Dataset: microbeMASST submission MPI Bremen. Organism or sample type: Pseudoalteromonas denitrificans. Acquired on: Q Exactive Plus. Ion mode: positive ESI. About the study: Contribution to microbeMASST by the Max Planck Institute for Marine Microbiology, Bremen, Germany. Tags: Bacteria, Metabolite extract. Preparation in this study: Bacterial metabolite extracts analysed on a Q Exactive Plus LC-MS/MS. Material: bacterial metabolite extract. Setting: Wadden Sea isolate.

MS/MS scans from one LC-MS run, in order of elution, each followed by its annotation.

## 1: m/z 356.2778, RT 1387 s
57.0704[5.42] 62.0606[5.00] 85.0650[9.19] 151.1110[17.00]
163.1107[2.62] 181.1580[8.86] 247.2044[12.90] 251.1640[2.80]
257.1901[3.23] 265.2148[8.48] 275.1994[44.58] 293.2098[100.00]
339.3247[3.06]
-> Ion formula C20H38NO4+; adduct and structure open.
Assigned peaks: 293.2098 C18H29O3+ | 275.1994 C18H27O2+ | 265.2148 C17H29O2+ | 247.2044 C17H27O+ | 181.1580 C12H21O+ | 151.1110 C10H15O+ | 85.0650 C5H9O+ | 62.0606 C2H8NO+ | 57.0704 C4H9+

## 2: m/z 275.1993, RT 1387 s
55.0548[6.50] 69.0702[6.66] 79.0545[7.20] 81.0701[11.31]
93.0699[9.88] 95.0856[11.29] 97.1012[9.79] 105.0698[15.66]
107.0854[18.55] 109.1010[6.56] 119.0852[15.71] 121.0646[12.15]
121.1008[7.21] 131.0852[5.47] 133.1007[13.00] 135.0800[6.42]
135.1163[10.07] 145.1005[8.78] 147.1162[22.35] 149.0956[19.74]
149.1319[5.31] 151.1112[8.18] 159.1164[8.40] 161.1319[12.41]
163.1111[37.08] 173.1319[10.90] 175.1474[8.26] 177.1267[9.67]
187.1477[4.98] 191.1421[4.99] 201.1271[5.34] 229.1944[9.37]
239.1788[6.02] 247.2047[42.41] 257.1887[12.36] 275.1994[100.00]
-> Ion formula C18H27O2+; adduct and structure open. May be an in-source fragment of 1.
Assigned peaks: 275.1994 precursor | 257.1887 C18H25O+ | 247.2047 C17H27O+ | 239.1788 C18H23+ | 229.1944 C17H25+ | 201.1271 C14H17O+ | 191.1421 C13H19O+ | 187.1477 C14H19+ | 177.1267 C12H17O+ | 175.1474 C13H19+ | 173.1319 C13H17+ | 163.1111 C11H15O+ | 161.1319 C12H17+ | 159.1164 C12H15+ | 151.1112 C10H15O+ | 149.1319 C11H17+ | 149.0956 C10H13O+ | 147.1162 C11H15+ | 145.1005 C11H13+ | 135.1163 C10H15+ | 135.0800 C9H11O+ | 133.1007 C10H13+ | 131.0852 C10H11+ | 121.1008 C9H13+ | 121.0646 C8H9O+ | 119.0852 C9H11+ | 109.1010 C8H13+ | 107.0854 C8H11+ | 105.0698 C8H9+ | 97.1012 C7H13+ | 95.0856 C7H11+ | 93.0699 C7H9+ | 81.0701 C6H9+ | 79.0545 C6H7+ | 69.0702 C5H9+ | 55.0548 C4H7+

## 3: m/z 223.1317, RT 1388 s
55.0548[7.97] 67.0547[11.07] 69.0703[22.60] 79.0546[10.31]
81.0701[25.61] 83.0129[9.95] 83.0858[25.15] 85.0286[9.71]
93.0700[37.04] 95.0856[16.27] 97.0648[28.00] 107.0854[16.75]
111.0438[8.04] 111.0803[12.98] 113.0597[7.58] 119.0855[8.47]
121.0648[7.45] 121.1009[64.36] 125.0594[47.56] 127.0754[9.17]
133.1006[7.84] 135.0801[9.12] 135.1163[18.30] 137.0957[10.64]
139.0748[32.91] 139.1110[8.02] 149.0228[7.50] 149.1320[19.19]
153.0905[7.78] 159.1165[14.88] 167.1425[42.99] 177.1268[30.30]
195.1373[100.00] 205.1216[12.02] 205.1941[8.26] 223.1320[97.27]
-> Ion formula C13H19O3+; adduct and structure open.
Assigned peaks: 223.1320 precursor | 205.1216 C13H17O2+ | 195.1373 C12H19O2+ | 177.1268 C12H17O+ | 167.1425 C11H19O+ | 159.1165 C12H15+ | 153.0905 C9H13O2+ | 149.1320 C11H17+ | 139.1110 C9H15O+ | 139.0748 C8H11O2+ | 137.0957 C9H13O+ | 135.1163 C10H15+ | 135.0801 C9H11O+ | 133.1006 C10H13+ | 127.0754 C7H11O2+ | 125.0594 C7H9O2+ | 121.1009 C9H13+ | 121.0648 C8H9O+ | 119.0855 C9H11+ | 113.0597 C6H9O2+ | 111.0803 C7H11O+ | 111.0438 C6H7O2+ | 107.0854 C8H11+ | 97.0648 C6H9O+ | 95.0856 C7H11+ | 93.0700 C7H9+ | 85.0286 C4H5O2+ | 83.0858 C6H11+ | 83.0129 C4H3O2+ | 81.0701 C6H9+ | 79.0546 C6H7+ | 69.0703 C5H9+ | 67.0547 C5H7+ | 55.0548 C4H7+

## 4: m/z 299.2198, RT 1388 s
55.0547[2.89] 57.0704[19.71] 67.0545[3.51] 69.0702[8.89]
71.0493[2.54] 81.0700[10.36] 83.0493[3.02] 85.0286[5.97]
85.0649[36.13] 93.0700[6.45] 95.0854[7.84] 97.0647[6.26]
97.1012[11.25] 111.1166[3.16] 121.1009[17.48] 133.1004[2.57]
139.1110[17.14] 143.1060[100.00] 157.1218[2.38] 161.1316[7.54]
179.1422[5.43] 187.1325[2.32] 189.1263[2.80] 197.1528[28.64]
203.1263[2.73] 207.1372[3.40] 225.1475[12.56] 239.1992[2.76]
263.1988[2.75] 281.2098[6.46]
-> Ion formula probably C17H31O4+.
Assigned peaks: 281.2098 C17H29O3+ | 225.1475 C13H21O3+ | 197.1528 C12H21O2+ | 179.1422 C12H19O+ | 161.1316 C12H17+ | 143.1060 C8H15O2+ | 139.1110 C9H15O+ | 121.1009 C9H13+ | 97.1012 C7H13+ | 97.0647 C6H9O+ | 95.0854 C7H11+ | 93.0700 C7H9+ | 85.0649 C5H9O+ | 85.0286 C4H5O2+ | 81.0700 C6H9+ | 69.0702 C5H9+ | 57.0704 C4H9+

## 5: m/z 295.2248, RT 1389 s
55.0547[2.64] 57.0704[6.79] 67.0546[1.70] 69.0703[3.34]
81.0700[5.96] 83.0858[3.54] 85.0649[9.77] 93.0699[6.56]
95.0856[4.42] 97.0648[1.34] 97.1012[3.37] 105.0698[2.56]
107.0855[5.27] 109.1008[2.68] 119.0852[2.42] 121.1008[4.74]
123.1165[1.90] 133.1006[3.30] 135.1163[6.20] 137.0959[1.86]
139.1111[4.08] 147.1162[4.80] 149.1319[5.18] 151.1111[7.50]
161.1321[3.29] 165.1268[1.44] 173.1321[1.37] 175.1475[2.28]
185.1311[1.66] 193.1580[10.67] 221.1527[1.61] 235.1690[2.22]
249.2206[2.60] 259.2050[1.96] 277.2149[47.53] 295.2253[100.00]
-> Ion formula C18H31O3+; adduct and structure open.
Assigned peaks: 295.2253 precursor | 277.2149 C18H29O2+ | 259.2050 C18H27O+ | 249.2206 C17H29O+ | 235.1690 C15H23O2+ | 193.1580 C13H21O+ | 175.1475 C13H19+ | 161.1321 C12H17+ | 151.1111 C10H15O+ | 149.1319 C11H17+ | 147.1162 C11H15+ | 139.1111 C9H15O+ | 135.1163 C10H15+ | 133.1006 C10H13+ | 123.1165 C9H15+ | 121.1008 C9H13+ | 119.0852 C9H11+ | 109.1008 C8H13+ | 107.0855 C8H11+ | 105.0698 C8H9+ | 97.1012 C7H13+ | 95.0856 C7H11+ | 93.0699 C7H9+ | 85.0649 C5H9O+ | 83.0858 C6H11+ | 81.0700 C6H9+ | 69.0703 C5H9+ | 57.0704 C4H9+ | 55.0547 C4H7+

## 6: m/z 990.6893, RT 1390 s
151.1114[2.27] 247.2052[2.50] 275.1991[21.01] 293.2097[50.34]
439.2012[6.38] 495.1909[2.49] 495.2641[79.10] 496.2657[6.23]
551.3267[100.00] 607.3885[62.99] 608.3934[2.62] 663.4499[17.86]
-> No confident match or formula.

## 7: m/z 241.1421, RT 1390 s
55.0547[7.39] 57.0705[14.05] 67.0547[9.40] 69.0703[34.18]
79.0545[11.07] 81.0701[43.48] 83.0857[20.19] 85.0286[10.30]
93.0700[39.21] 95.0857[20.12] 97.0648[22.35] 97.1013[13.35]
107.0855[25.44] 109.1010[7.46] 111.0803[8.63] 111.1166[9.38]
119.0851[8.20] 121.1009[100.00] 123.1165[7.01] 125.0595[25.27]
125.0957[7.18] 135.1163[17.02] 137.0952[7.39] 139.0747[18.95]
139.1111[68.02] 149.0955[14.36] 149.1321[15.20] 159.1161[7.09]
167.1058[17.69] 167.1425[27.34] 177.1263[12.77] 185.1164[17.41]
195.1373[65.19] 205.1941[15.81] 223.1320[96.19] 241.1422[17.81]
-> C13H21O4+; most likely C13H20O4 as [M+H]+. No structure assigned.
Assigned peaks: 241.1422 precursor | 223.1320 C13H19O3+ | 195.1373 C12H19O2+ | 185.1164 C10H17O3+ | 177.1263 C12H17O+ | 167.1425 C11H19O+ | 167.1058 C10H15O2+ | 159.1161 C12H15+ | 149.1321 C11H17+ | 149.0955 C10H13O+ | 139.1111 C9H15O+ | 139.0747 C8H11O2+ | 137.0952 C9H13O+ | 135.1163 C10H15+ | 125.0957 C8H13O+ | 125.0595 C7H9O2+ | 123.1165 C9H15+ | 121.1009 C9H13+ | 119.0851 C9H11+ | 111.1166 C8H15+ | 111.0803 C7H11O+ | 109.1010 C8H13+ | 107.0855 C8H11+ | 97.1013 C7H13+ | 97.0648 C6H9O+ | 95.0857 C7H11+ | 93.0700 C7H9+ | 85.0286 C4H5O2+ | 83.0857 C6H11+ | 81.0701 C6H9+ | 79.0545 C6H7+ | 69.0703 C5H9+ | 67.0547 C5H7+ | 57.0705 C4H9+ | 55.0547 C4H7+

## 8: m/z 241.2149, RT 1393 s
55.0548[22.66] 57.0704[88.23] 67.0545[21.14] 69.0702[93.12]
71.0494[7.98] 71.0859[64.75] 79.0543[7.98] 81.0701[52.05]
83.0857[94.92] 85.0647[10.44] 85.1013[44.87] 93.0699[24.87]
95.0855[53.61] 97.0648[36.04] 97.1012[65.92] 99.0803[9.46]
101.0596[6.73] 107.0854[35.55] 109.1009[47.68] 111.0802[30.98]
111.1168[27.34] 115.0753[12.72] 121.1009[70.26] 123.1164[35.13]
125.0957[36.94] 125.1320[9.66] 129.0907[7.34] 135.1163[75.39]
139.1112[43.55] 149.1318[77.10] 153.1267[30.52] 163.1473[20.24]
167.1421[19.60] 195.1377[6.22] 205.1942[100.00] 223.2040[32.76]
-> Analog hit: 16-hydroxypalmitic acid | O=C(O)CCCCCCCCCCCCCCCO | [M+H-H2O]+ | delta -14.0157 | -CH2. Ion formula C15H29O2+.
Assigned peaks: 205.1942 C15H25+ | 167.1421 C11H19O+ | 163.1473 C12H19+ | 153.1267 C10H17O+ | 139.1112 C9H15O+ | 129.0907 C7H13O2+ | 125.0957 C8H13O+ | 123.1164 C9H15+ | 121.1009 C9H13+ | 115.0753 C6H11O2+ | 111.1168 C8H15+ | 111.0802 C7H11O+ | 109.1009 C8H13+ | 107.0854 C8H11+ | 101.0596 C5H9O2+ | 99.0803 C6H11O+ | 97.1012 C7H13+ | 97.0648 C6H9O+ | 95.0855 C7H11+ | 93.0699 C7H9+ | 85.1013 C6H13+ | 85.0647 C5H9O+ | 83.0857 C6H11+ | 81.0701 C6H9+ | 79.0543 C6H7+ | 71.0859 C5H11+ | 71.0494 C4H7O+ | 69.0702 C5H9+ | 67.0545 C5H7+ | 57.0704 C4H9+ | 55.0548 C4H7+

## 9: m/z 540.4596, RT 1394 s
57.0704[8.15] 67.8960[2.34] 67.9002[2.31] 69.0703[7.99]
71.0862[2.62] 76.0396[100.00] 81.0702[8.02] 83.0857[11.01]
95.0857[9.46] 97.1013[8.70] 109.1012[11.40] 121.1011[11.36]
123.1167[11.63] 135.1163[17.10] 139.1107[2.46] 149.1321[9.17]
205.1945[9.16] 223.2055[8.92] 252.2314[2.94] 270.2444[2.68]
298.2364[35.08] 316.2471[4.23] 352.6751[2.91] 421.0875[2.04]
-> Ion formula C32H62NO5+; adduct and structure open.
Assigned peaks: 316.2471 C17H34NO4+ | 298.2364 C17H32NO3+ | 223.2055 C15H27O+ | 205.1945 C15H25+ | 149.1321 C11H17+ | 135.1163 C10H15+ | 123.1167 C9H15+ | 121.1011 C9H13+ | 109.1012 C8H13+ | 97.1013 C7H13+ | 95.0857 C7H11+ | 83.0857 C6H11+ | 81.0702 C6H9+ | 76.0396 C2H6NO2+ | 69.0703 C5H9+ | 57.0704 C4H9+

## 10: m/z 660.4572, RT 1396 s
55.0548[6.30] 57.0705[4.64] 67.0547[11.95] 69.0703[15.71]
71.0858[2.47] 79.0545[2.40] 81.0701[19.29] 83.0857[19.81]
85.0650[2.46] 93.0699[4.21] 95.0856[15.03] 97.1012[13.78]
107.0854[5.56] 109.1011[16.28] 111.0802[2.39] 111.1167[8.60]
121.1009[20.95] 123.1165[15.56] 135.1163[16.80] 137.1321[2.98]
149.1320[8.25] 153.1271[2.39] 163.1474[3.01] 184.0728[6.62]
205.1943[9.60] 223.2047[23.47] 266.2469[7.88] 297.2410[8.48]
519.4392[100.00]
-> Ion formula C35H67NO8P+; adduct and structure open. Likely class: Glycerophospholipids.
Assigned peaks: 519.4392 C33H59O4+ | 297.2410 C18H33O3+ | 266.2469 C17H32NO+ | 223.2047 C15H27O+ | 205.1943 C15H25+ | 184.0728 C5H15NO4P+ | 149.1320 C11H17+ | 135.1163 C10H15+ | 123.1165 C9H15+ | 121.1009 C9H13+ | 111.1167 C8H15+ | 109.1011 C8H13+ | 107.0854 C8H11+ | 97.1012 C7H13+ | 95.0856 C7H11+ | 93.0699 C7H9+ | 83.0857 C6H11+ | 81.0701 C6H9+ | 69.0703 C5H9+ | 67.0547 C5H7+ | 57.0705 C4H9+ | 55.0548 C4H7+

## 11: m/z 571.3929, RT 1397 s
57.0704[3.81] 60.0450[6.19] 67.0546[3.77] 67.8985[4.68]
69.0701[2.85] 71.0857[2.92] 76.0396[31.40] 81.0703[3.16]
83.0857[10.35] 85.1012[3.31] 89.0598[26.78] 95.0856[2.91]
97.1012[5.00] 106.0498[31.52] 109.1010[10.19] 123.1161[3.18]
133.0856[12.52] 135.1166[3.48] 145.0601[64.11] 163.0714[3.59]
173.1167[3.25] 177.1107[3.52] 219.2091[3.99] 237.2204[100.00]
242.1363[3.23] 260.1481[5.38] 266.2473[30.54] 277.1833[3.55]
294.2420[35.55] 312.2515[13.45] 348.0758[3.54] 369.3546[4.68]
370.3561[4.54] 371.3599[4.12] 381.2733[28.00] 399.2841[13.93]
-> C30H55N2O8+; most likely C30H54N2O8 as [M+H]+. No structure assigned.
Assigned peaks: 399.2841 C21H39N2O5+ | 381.2733 C21H37N2O4+ | 312.2515 C18H34NO3+ | 294.2420 C18H32NO2+ | 266.2473 C17H32NO+ | 260.1481 C12H22NO5+ | 237.2204 C16H29O+ | 145.0601 C5H9N2O3+ | 109.1010 C8H13+ | 106.0498 C3H8NO3+ | 97.1012 C7H13+ | 83.0857 C6H11+ | 76.0396 C2H6NO2+ | 60.0450 C2H6NO+

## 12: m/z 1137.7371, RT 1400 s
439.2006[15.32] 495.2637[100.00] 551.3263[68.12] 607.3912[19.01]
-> Unassigned.

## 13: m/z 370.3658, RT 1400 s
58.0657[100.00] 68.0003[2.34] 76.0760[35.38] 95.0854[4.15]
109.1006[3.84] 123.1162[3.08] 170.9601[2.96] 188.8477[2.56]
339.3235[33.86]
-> C23H48NO2+; most likely C23H47NO2 as [M+H]+. No structure assigned.
Ranked candidates for C23H47NO2 [M+H]+: CCCCCCCCCCCCCCCCCCCC(=O)N(C)CCO (in silico) 0.06 | N-(2-hydroxypropyl)icosanamide, CCCCCCCCCCCCCCCCCCCC(=O)NCC(C)O 0.04 | N-(2-hydroxyethyl)-N,3,7,11,15-pentamethylhexadecanamide, CC(C)CCCC(C)CCCC(C)CCCC(C)CC(=O)N(C)CCO 0.03 | not listed 0.87
Assigned peaks: 95.0854 C7H11+ | 76.0760 C3H10NO+ | 58.0657 C3H8N+

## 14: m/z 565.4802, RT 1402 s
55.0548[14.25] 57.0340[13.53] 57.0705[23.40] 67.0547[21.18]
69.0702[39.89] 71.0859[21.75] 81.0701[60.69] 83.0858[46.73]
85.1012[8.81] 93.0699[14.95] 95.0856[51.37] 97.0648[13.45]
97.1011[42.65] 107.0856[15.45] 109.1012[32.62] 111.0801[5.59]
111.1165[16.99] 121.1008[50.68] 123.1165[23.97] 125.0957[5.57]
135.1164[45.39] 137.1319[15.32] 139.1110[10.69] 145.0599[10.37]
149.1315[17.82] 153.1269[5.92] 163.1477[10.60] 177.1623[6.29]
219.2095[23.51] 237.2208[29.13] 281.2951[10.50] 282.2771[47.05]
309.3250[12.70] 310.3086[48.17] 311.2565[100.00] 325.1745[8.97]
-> C35H65O5+; most likely C35H64O5 as [M+H]+. No structure assigned.
Assigned peaks: 311.2565 C19H35O3+ | 237.2208 C16H29O+ | 219.2095 C16H27+ | 163.1477 C12H19+ | 153.1269 C10H17O+ | 149.1315 C11H17+ | 139.1110 C9H15O+ | 137.1319 C10H17+ | 135.1164 C10H15+ | 125.0957 C8H13O+ | 123.1165 C9H15+ | 121.1008 C9H13+ | 111.1165 C8H15+ | 111.0801 C7H11O+ | 109.1012 C8H13+ | 107.0856 C8H11+ | 97.1011 C7H13+ | 97.0648 C6H9O+ | 95.0856 C7H11+ | 93.0699 C7H9+ | 85.1012 C6H13+ | 83.0858 C6H11+ | 81.0701 C6H9+ | 71.0859 C5H11+ | 69.0702 C5H9+ | 67.0547 C5H7+ | 57.0705 C4H9+ | 57.0340 C3H5O+ | 55.0548 C4H7+

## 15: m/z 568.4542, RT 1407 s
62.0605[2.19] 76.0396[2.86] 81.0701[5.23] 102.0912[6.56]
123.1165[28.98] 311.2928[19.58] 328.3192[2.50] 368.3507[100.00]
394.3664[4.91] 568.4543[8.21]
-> Ion formula C33H62NO6+; adduct and structure open.
Assigned peaks: 568.4543 precursor | 394.3664 C25H48NO2+ | 368.3507 C23H46NO2+ | 311.2928 C20H39O2+ | 123.1165 C9H15+ | 102.0912 C5H12NO+ | 81.0701 C6H9+

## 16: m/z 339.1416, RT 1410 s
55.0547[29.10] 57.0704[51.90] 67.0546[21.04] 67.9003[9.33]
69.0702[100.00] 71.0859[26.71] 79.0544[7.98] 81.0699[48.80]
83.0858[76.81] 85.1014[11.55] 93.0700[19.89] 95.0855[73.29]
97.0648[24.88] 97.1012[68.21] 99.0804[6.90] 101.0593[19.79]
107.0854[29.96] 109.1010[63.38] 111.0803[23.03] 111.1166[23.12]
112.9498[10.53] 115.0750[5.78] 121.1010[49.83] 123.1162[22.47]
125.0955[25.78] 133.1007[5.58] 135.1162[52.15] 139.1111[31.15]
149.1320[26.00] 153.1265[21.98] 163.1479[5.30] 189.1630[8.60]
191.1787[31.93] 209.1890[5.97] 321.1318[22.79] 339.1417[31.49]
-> Level 4: C17H22O7 | [M+H]+.
Assigned peaks: 339.1417 precursor | 321.1318 C17H21O6+ | 189.1630 C14H21+ | 163.1479 C12H19+ | 153.1265 C10H17O+ | 149.1320 C11H17+ | 139.1111 C9H15O+ | 135.1162 C10H15+ | 133.1007 C10H13+ | 125.0955 C8H13O+ | 123.1162 C9H15+ | 121.1010 C9H13+ | 115.0750 C6H11O2+ | 111.1166 C8H15+ | 111.0803 C7H11O+ | 109.1010 C8H13+ | 107.0854 C8H11+ | 101.0593 C5H9O2+ | 99.0804 C6H11O+ | 97.1012 C7H13+ | 97.0648 C6H9O+ | 95.0855 C7H11+ | 93.0700 C7H9+ | 85.1014 C6H13+ | 83.0858 C6H11+ | 81.0699 C6H9+ | 79.0544 C6H7+ | 71.0859 C5H11+ | 69.0702 C5H9+ | 67.0546 C5H7+ | 57.0704 C4H9+ | 55.0547 C4H7+

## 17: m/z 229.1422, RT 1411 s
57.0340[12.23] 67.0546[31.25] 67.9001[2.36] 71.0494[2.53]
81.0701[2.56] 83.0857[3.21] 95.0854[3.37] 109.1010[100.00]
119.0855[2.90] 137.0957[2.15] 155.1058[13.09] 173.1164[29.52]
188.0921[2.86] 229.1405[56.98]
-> No annotation.

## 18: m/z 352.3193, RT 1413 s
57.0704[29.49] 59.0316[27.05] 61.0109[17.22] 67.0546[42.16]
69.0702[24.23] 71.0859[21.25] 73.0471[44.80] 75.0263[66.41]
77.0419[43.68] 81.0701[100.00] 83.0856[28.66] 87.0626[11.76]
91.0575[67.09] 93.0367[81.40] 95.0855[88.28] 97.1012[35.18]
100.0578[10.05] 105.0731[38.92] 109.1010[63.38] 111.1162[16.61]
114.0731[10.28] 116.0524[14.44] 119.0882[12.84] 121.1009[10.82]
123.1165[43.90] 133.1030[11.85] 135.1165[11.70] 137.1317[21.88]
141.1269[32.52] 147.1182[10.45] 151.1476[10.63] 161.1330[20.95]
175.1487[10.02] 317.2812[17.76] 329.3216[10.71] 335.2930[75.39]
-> Ion formula C22H42NO2+; adduct and structure open.
Assigned peaks: 335.2930 C22H39O2+ | 175.1487 C13H19+ | 161.1330 C12H17+ | 151.1476 C11H19+ | 141.1269 C9H17O+ | 137.1317 C10H17+ | 135.1165 C10H15+ | 123.1165 C9H15+ | 121.1009 C9H13+ | 111.1162 C8H15+ | 109.1010 C8H13+ | 97.1012 C7H13+ | 95.0855 C7H11+ | 83.0856 C6H11+ | 81.0701 C6H9+ | 71.0859 C5H11+ | 69.0702 C5H9+ | 67.0546 C5H7+ | 57.0704 C4H9+
